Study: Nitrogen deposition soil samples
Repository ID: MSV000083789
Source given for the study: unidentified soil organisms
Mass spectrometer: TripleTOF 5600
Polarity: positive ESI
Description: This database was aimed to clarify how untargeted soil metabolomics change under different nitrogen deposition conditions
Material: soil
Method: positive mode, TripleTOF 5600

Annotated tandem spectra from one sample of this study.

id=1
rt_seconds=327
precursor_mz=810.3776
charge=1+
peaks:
69.036: 10; 87.046: 3; 155.070: 36 C8H11O3+; 158.049: 1; 173.077: 3; 173.086: 3; 241.112: 21; 259.118: 16 C12H19O6+; 277.128: 4 C12H21O7+; 327.143: 12 C16H23O7+
345.154: 29 C16H25O8+; 363.158: 10 C23H23O4+; 376.258: 5; 398.243: 24; 413.164: 1; 413.182: 3 C20H29O9+; 425.135: 47; 431.194: 20; 449.209: 8; 517.211: 12 C20H37O15+
517.239: 1; 603.251: 2 C24H43O17+; 689.324: 5 C29H53O18+ (C7H7NO lost); 707.284: 4 C35H47O15+ (CH13NO4 lost); 707.348: 6 C33H55O16+ (C3H5NO3 lost); 775.345: 6 C36H55O18+ (H2O + NH3 lost); 793.328: 17; 793.374: 16; 810.377: 100 C36H60NO19+ (precursor)
//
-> Composition C36H60NO19+; not identified further. (p = 0.90)

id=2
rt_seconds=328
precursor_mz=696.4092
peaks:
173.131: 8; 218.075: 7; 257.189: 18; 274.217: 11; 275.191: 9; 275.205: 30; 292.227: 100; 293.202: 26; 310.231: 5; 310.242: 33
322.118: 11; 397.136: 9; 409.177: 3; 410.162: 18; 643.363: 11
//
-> Unknown.

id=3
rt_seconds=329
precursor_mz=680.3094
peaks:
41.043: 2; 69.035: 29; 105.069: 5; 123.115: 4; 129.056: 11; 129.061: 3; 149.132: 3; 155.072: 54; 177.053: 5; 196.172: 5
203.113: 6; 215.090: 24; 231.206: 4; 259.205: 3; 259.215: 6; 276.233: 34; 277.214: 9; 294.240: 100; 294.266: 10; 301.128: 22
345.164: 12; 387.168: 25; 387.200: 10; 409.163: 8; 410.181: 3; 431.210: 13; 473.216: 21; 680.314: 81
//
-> Unassigned.
